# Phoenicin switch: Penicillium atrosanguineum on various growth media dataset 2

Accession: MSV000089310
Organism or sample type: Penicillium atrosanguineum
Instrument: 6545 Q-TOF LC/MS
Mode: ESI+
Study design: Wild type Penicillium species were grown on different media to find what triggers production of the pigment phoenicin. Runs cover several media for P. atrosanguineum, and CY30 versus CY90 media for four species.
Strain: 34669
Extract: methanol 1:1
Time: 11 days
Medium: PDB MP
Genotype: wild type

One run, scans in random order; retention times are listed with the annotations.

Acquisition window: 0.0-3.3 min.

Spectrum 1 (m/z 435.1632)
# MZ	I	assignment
271.1067	999	C15H15N2O3+
243.1116	346	C14H15N2O2+
186.2213	159
227.1179	52	C14H15N2O+
147.0555	48	C8H7N2O+
Spectrum 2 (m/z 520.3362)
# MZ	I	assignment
184.0729	999	C5H15NO4P+
104.1067	699	C5H14NO+
520.3394	648	C26H51NO7P+ precursor
198.1111	208	C10H16NO3+
502.3282	170	C26H49NO6P+
197.1053	152
226.1042	82
214.1057	73	C10H16NO4+
174.0747	49	C7H12NO4+
398.1663	46
200.0927	44	C9H14NO4+
337.2740	41	C21H37O3+
86.0960	41	C5H12N+
Spectrum 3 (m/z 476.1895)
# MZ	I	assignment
185.1066	999	C12H13N2+
213.1010	307	C13H13N2O+
101.0701	130
228.0764	70	C12H10N3O2+
59.0600	58
144.0801	52	C10H10N+
183.0907	50	C12H11N2+
197.1070	48
168.0805	48	C12H10N+
Spectrum 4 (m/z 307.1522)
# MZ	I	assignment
289.1427	999	C17H21O4+
175.0383	131	C10H7O3+
271.1318	123	C17H19O3+
Spectrum 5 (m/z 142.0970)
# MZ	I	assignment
59.0594	999	C2H7N2+
60.0433	337	C2H6NO+
101.0705	163	C4H9N2O+
100.0867	126	C4H10N3+
100.0497	74	C3H6N3O+
42.0324	70	C2H4N+
60.0561	62
Spectrum 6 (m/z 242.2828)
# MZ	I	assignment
43.0536	999	C3H7+
57.0696	955	C4H9+
71.0844	759	C5H11+
41.0368	109	C3H5+
242.2852	97	C16H36N+ precursor
85.1007	71	C6H13+
95.0855	67
183.9180	42
Spectrum 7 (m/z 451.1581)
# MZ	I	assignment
371.1491	999
197.1069	732	C13H13N2+
225.1017	563	C14H13N2O+
416.1471	109
287.1017	59	C15H15N2O4+
415.1385	40	C23H19N4O4+
Spectrum 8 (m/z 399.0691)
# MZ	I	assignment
381.0596	999	C20H13O8+
399.0682	882	C20H15O9+ precursor
315.0481	339	C16H11O7+
371.0750	336	C19H15O8+
311.0498	217
329.0619	212	C17H13O7+
357.0595	210	C18H13O8+
43.0157	191
69.0333	161	C4H5O+
85.0265	116	C4H5O2+
287.0533	112	C15H11O6+
234.9542	108
358.0615	90
355.0745	76
173.0917	67
353.0658	57	C19H13O7+
316.9944	56
358.0222	54
339.0413	54
340.0539	42

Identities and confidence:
1 (435.1632): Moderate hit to Tryptoquivaline Q, CC1(C)NC2N(C1=O)c1ccccc1C2(O)CC(C(=O)O)n1cnc2ccccc2c1=O; C23H22N4O5 as [M+H]+. The formula is firmer than the structure. Class: Organoheterocyclic compounds / Diazanaphthalenes. Retention time: 144 s.
2 (520.3362): [M+H]+ of LPC 18:2, C26H50NO7P (rule-based lipid annotation). Retention time: 157 s.
3 (476.1895): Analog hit: Scequinadoline I | CC(C)C1(O)NC(=O)C(CC2(O)c3ccccc3N3C(=O)C(C)(C)NC32)n2c1nc1ccccc1c2=O | [M+H]+ | delta -28.0313 | -C2H4. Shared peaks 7, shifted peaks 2. That gives C25H25N5O5 ([M+H]+). The formula is firmer than the structure. Retention time: 155 s.
4 (307.1522): Likely formula C17H22O5 ([M+H]+, ion C17H23O5+). Confidence 0.96. Retention time: 152 s.
5 (142.0970): Likely formula C6H11N3O ([M+H]+, ion C6H12N3O+). Likely class: Carboxylic acids and derivatives. Confidence 0.93. Retention time: 172 s.
6 (242.2828): Composition C16H36N+; not identified further. Likely class: Organonitrogen compounds. Confidence 1.00. Retention time: 163 s.
7 (451.1581): C23H22N4O6, [M+H]+, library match (level 2). SMILES CC1(C)C(=O)N2c3ccccc3C(O)(CC(C(=O)O)n3cnc4ccccc4c3=O)C2N1O. Compound class: Diazanaphthalenes. Retention time: 151 s.
8 (399.0691): Likely formula C20H14O9 ([M+H]+, ion C20H15O9+). Retention time: 108 s.
